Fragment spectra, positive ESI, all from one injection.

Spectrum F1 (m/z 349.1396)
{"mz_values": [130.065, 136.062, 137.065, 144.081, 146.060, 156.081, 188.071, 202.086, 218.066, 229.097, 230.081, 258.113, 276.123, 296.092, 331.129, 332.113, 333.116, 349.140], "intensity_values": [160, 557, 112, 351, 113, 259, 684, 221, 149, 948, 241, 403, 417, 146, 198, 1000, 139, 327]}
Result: Ion formula C17H21N2O6+; adduct and structure open. Eluted at 51 s.
Peak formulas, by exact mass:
  130.065 = C9H8N+
  144.081 = C10H10N+
  146.060 = C9H8NO+
  156.081 = C11H10N+ (C6H11NO6 lost)
  188.071 = C11H10NO2+ (C6H11NO4 lost)
  202.086 = C12H12NO2+ (C5H9NO4 lost)
  218.066 = C8H12NO6+ (C9H9N lost)
  229.097 = C13H13N2O2+ (C4H8O4 lost)
  230.081 = C13H12NO3+ (C4H9NO3 lost)
  258.113 = C15H16NO3+ (C2H5NO3 lost)
  276.123 = C15H18NO4+ (C2H3NO2 lost)
  296.092 = C17H14NO4+ (2 H2O + NH3 lost)
  331.129 = C17H19N2O5+ (H2O lost)
  332.113 = C17H18NO6+ (NH3 lost)
  349.140 = precursor

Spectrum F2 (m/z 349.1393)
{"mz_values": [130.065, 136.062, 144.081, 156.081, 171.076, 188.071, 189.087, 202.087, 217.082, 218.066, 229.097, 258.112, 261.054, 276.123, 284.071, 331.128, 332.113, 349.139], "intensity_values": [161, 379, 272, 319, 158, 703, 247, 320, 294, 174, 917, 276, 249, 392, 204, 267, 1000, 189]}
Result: Ion formula C17H21N2O6+; adduct and structure open. Eluted at 61 s.
Peak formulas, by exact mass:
  130.065 = C9H8N+
  144.081 = C10H10N+
  156.081 = C11H10N+ (C6H11NO6 lost)
  171.076 = C7H11N2O3+ (C10H10O3 lost)
  188.071 = C11H10NO2+ (C6H11NO4 lost)
  189.087 = C7H13N2O4+ (C10H8O2 lost)
  202.087 = C12H12NO2+ (C5H9NO4 lost)
  217.082 = C8H13N2O5+ (C9H8O lost)
  218.066 = C8H12NO6+ (C9H9N lost)
  229.097 = C13H13N2O2+ (C4H8O4 lost)
  258.112 = C15H16NO3+ (C2H5NO3 lost)
  276.123 = C15H18NO4+ (C2H3NO2 lost)
  331.128 = C17H19N2O5+ (H2O lost)
  332.113 = C17H18NO6+ (NH3 lost)
  349.139 = precursor

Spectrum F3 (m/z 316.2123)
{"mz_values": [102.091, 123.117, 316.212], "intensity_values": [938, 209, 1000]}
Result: Likely formula C16H29NO5 ([M+H]+, ion C16H30NO5+). Eluted at 106 s.
Ranked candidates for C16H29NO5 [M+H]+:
  COC(=O)CCC(=O)OCCN1C(C)(C)CC(O)CC1(C)C (11%)
  CC1(C)CC(OC(=O)CCCC(=O)O)CC(C)(C)N1CCO (in silico) (3%)
  COC(=O)CCC(=O)OC1CC(C)(C)N(CCO)C(C)(C)C1 (in silico) (3%)
  other (83%)
Peak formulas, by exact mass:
  102.091 = C5H12NO+
  123.117 = C9H15+ (C7H15NO5 lost)
  316.212 = precursor

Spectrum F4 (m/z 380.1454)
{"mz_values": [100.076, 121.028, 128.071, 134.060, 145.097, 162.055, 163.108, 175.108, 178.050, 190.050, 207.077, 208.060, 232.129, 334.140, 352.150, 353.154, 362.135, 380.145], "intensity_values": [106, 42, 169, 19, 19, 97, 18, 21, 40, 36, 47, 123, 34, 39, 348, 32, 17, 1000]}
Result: Likely formula C17H21N3O7 ([M+H]+, ion C17H22N3O7+). Eluted at 220 s.
Ranked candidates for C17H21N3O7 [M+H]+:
  O=CN(O)CCCCC(NC(=O)C1COC(c2ccccc2O)=N1)C(=O)O (in silico) (10%)
  other (90%)
Peak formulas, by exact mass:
  100.076 = C5H10NO+
  121.028 = C7H5O2+
  128.071 = C6H10NO2+
  134.060 = C8H8NO+
  145.097 = C6H13N2O2+
  162.055 = C9H8NO2+
  163.108 = C6H15N2O3+
  175.108 = C7H15N2O3+
  178.050 = C9H8NO3+
  190.050 = C10H8NO3+ (C7H14N2O4 lost)
  207.077 = C10H11N2O3+ (C7H11NO4 lost)
  208.060 = C10H10NO4+ (C7H12N2O3 lost)
  232.129 = C9H18N3O4+ (C8H4O3 lost)
  334.140 = C16H20N3O5+ (CH2O2 lost)
  352.150 = C16H22N3O6+ (CO lost)
  362.135 = C17H20N3O6+ (H2O lost)
  380.145 = precursor

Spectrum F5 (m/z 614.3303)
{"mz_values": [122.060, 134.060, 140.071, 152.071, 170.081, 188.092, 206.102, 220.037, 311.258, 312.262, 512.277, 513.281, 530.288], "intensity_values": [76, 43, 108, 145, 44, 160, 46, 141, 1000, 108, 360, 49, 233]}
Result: Likely formula C27H52NO12P ([M+H]+, ion C27H53NO12P+). Eluted at 400 s.
Ranked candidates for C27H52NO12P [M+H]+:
  CCCCCCC=CCCCCCCCC(=O)OCC(O)COP(=O)(O)OCCNCC1(O)OCC(O)C(O)C1O (in silico) (13%)
  CCCCCCC=CCCCCCCCC(=O)OC(CO)COP(=O)(O)OCCNCC1(O)OCC(O)C(O)C1O (in silico) (6%)
  other (81%)
Peak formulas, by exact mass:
  122.060 = C7H8NO+
  134.060 = C8H8NO+
  140.071 = C7H10NO2+
  152.071 = C8H10NO2+
  170.081 = C8H12NO3+
  188.092 = C8H14NO4+
  206.102 = C8H16NO5+
  220.037 = C7H11NO5P+
  311.258 = C19H35O3+
  512.277 = C26H43NO7P+ (CH10O5 lost)
  530.288 = C26H45NO8P+ (CH8O4 lost)

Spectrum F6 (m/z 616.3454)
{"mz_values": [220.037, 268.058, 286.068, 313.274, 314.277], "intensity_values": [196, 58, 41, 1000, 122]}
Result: Ion formula C27H55NO12P+; adduct and structure open. Eluted at 419 s.
Peak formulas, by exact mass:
  220.037 = C7H11NO5P+
  268.058 = C8H15NO7P+
  286.068 = C8H17NO8P+
  313.274 = C19H37O3+

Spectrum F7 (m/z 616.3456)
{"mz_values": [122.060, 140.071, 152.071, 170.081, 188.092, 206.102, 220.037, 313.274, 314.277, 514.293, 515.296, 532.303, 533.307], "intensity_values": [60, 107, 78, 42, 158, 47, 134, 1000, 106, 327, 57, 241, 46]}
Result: Likely formula C27H54NO12P ([M+H]+, ion C27H55NO12P+). Eluted at 429 s.
Ranked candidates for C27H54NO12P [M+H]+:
  CCCCCCCCCCCCCCCC(=O)OCC(O)COP(=O)(O)OCCNCC1(O)OCC(O)C(O)C1O (41%)
  CCCCCCCCCCCCCCCC(=O)OC(CO)COP(=O)(O)OCCNCC1(O)OCC(O)C(O)C1O (13%)
  other (46%)
Peak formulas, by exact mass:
  122.060 = C7H8NO+
  140.071 = C7H10NO2+
  152.071 = C8H10NO2+
  170.081 = C8H12NO3+
  188.092 = C8H14NO4+
  206.102 = C8H16NO5+
  220.037 = C7H11NO5P+
  313.274 = C19H37O3+
  514.293 = C26H45NO7P+ (CH10O5 lost)
  532.303 = C26H47NO8P+ (CH8O4 lost)

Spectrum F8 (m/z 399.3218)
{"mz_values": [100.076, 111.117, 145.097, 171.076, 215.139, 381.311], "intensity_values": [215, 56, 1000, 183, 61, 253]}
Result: Likely formula C22H42N2O4 ([M+H]+, ion C22H43N2O4+). Eluted at 459 s.
Ranked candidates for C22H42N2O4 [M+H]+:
  CCCCCCCCCCCC(O)C(C)(C)C(=O)NC1CCCCN(O)C1=O (in silico) (12%)
  other (88%)
Peak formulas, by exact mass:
  100.076 = C5H10NO+
  111.117 = C8H15+
  145.097 = C6H13N2O2+
  171.076 = C7H11N2O3+
  215.139 = C10H19N2O3+ (C12H24O lost)
  381.311 = C22H41N2O3+ (H2O lost)

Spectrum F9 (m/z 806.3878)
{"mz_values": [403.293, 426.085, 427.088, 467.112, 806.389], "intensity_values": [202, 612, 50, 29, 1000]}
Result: No annotation. Eluted at 482 s.

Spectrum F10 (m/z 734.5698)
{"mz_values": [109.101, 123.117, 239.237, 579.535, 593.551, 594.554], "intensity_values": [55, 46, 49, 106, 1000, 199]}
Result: Fragments are those of a phosphatidylethanolamine. Mass fits PE 35:0, C40H80NO8P, as [M+H]+. Eluted at 488 s.
Peak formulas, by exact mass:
  109.101 = C8H13+
  123.117 = C9H15+
  239.237 = C16H31O+
  579.535 = C37H71O4+ (C3H10NO4P lost)
  593.551 = C38H73O4+ (C2H8NO4P lost)

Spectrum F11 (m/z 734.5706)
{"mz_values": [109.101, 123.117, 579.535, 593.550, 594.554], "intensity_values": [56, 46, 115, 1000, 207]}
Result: PE 35:0, C40H80NO8P, [M+H]+; phosphatidylethanolamine by its class-specific fragments. Only the total of carbons and double bonds is known. Eluted at 494 s.
Peak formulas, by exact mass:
  109.101 = C8H13+
  123.117 = C9H15+
  579.535 = C37H71O4+ (C3H10NO4P lost)
  593.550 = C38H73O4+ (C2H8NO4P lost)

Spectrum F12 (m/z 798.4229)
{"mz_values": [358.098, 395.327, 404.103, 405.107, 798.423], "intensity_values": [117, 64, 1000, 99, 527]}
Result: Not annotated. Eluted at 494 s.

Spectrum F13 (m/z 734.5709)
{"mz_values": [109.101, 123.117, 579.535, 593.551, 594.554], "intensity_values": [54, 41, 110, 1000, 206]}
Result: [M+H]+ of PE 35:0, C40H80NO8P (rule-based lipid annotation). Eluted at 499 s.
Peak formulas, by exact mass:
  109.101 = C8H13+
  123.117 = C9H15+
  579.535 = C37H71O4+ (C3H10NO4P lost)
  593.551 = C38H73O4+ (C2H8NO4P lost)

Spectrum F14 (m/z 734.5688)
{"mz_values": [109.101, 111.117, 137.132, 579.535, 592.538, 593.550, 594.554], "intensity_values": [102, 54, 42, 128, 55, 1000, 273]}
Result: [M+H]+ of PE 35:0, C40H80NO8P (rule-based lipid annotation). Eluted at 510 s.
Peak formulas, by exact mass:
  109.101 = C8H13+
  111.117 = C8H15+
  137.132 = C10H17+
  579.535 = C37H71O4+ (C3H10NO4P lost)
  593.550 = C38H73O4+ (C2H8NO4P lost)

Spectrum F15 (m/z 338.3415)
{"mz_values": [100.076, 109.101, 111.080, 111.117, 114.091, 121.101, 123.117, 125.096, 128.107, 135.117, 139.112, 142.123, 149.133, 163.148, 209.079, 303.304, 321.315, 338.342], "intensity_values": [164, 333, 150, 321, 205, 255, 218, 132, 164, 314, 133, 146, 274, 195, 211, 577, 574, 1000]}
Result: C22H43NO, [M+H]+: FA 22:1 amide or an isomer (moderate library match). The chain is known only by its carbons and double bonds. Eluted at 510 s.
Peak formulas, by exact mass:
  109.101 = C8H13+
  111.117 = C8H15+
  114.091 = C6H12NO+
  121.101 = C9H13+
  123.117 = C9H15+
  128.107 = C7H14NO+
  135.117 = C10H15+
  139.112 = C9H15O+ (C13H29N lost)
  142.123 = C8H16NO+ (C14H28 lost)
  149.133 = C11H17+ (C11H27NO lost)
  163.148 = C12H19+ (C10H25NO lost)
  303.304 = C22H39+ (H2O + NH3 lost)
  321.315 = C22H41O+ (NH3 lost)
  338.342 = precursor

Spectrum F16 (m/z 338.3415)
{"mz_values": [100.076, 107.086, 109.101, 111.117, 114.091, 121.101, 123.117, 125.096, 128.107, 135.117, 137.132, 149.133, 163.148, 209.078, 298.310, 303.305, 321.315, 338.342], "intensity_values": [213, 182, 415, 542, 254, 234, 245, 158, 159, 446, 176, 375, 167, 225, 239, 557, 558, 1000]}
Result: Tentative: FA 22:1 amide (C22H43NO, [M+H]+). Eluted at 515 s.
Peak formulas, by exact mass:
  100.076 = C5H10NO+
  107.086 = C8H11+
  109.101 = C8H13+
  111.117 = C8H15+
  114.091 = C6H12NO+
  121.101 = C9H13+
  123.117 = C9H15+
  125.096 = C8H13O+
  128.107 = C7H14NO+
  135.117 = C10H15+
  137.132 = C10H17+
  149.133 = C11H17+ (C11H27NO lost)
  163.148 = C12H19+ (C10H25NO lost)
  303.305 = C22H39+ (H2O + NH3 lost)
  321.315 = C22H41O+ (NH3 lost)
  338.342 = precursor

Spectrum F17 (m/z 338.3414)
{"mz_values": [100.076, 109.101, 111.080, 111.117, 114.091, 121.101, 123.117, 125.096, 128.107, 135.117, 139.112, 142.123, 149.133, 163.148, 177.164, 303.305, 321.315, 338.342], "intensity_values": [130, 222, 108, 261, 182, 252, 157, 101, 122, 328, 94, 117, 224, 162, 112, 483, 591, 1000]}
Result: FA 22:1 amide, C22H43NO, [M+H]+ (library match). Eluted at 537 s.
Peak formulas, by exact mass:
  109.101 = C8H13+
  111.117 = C8H15+
  114.091 = C6H12NO+
  121.101 = C9H13+
  123.117 = C9H15+
  128.107 = C7H14NO+
  135.117 = C10H15+
  139.112 = C9H15O+ (C13H29N lost)
  142.123 = C8H16NO+ (C14H28 lost)
  149.133 = C11H17+ (C11H27NO lost)
  163.148 = C12H19+ (C10H25NO lost)
  177.164 = C13H21+ (C9H23NO lost)
  303.305 = C22H39+ (H2O + NH3 lost)
  321.315 = C22H41O+ (NH3 lost)
  338.342 = precursor

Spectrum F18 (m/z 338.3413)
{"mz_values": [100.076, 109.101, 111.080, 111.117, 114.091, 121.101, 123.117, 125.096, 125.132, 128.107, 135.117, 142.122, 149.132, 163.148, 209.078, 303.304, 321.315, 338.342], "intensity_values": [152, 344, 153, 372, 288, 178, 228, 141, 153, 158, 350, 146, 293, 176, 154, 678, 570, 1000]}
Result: Tentative: FA 22:1 amide (C22H43NO, [M+H]+). Eluted at 542 s.
Peak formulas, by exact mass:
  109.101 = C8H13+
  111.117 = C8H15+
  114.091 = C6H12NO+
  121.101 = C9H13+
  123.117 = C9H15+
  125.132 = C9H17+
  128.107 = C7H14NO+
  135.117 = C10H15+
  142.122 = C8H16NO+ (C14H28 lost)
  149.132 = C11H17+ (C11H27NO lost)
  163.148 = C12H19+ (C10H25NO lost)
  303.304 = C22H39+ (H2O + NH3 lost)
  321.315 = C22H41O+ (NH3 lost)
  338.342 = precursor

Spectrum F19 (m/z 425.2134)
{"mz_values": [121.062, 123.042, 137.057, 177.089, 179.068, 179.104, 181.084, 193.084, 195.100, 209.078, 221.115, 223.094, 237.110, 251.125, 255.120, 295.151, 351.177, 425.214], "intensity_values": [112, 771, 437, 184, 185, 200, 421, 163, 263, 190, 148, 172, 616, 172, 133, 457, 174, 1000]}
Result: Likely formula C20H34O8 ([M+Na]+, ion C20H34NaO8+). Eluted at 614 s.
Peak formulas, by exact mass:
  121.062 = C6H10NaO+
  123.042 = C5H8NaO2+
  137.057 = C6H10NaO2+
  177.089 = C9H14NaO2+
  179.068 = C8H12NaO3+
  179.104 = C9H16NaO2+
  181.084 = C8H14NaO3+
  193.084 = C9H14NaO3+
  195.100 = C9H16NaO3+
  209.078 = C9H14NaO4+
  221.115 = C11H18NaO3+
  223.094 = C10H16NaO4+
  237.110 = C11H18NaO4+ (C9H16O4 lost)
  251.125 = C12H20NaO4+ (C8H14O4 lost)
  255.120 = C11H20NaO5+ (C9H14O3 lost)
  295.151 = C14H24NaO5+ (C6H10O3 lost)
  351.177 = C17H28NaO6+ (C3H6O2 lost)
  425.214 = precursor

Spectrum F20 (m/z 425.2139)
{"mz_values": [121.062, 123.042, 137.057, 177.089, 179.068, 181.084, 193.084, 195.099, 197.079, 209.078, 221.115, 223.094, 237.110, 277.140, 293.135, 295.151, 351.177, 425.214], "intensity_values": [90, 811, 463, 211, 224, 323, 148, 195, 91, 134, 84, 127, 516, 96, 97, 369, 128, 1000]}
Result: Likely formula C20H34O8 ([M+Na]+, ion C20H34NaO8+). Eluted at 637 s.
Peak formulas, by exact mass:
  121.062 = C6H10NaO+
  123.042 = C5H8NaO2+
  137.057 = C6H10NaO2+
  177.089 = C9H14NaO2+
  179.068 = C8H12NaO3+
  181.084 = C8H14NaO3+
  193.084 = C9H14NaO3+
  195.099 = C9H16NaO3+
  197.079 = C8H14NaO4+
  209.078 = C9H14NaO4+
  221.115 = C11H18NaO3+
  223.094 = C10H16NaO4+
  237.110 = C11H18NaO4+ (C9H16O4 lost)
  277.140 = C14H22NaO4+ (C6H12O4 lost)
  293.135 = C14H22NaO5+ (C6H12O3 lost)
  295.151 = C14H24NaO5+ (C6H10O3 lost)
  351.177 = C17H28NaO6+ (C3H6O2 lost)
  425.214 = precursor

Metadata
Organism: Streptomyces sp.
Instrument: Q Exactive
Material: culture extract
Time: 14 days
Extract: methanol
Medium: ISP-2 agar
Method: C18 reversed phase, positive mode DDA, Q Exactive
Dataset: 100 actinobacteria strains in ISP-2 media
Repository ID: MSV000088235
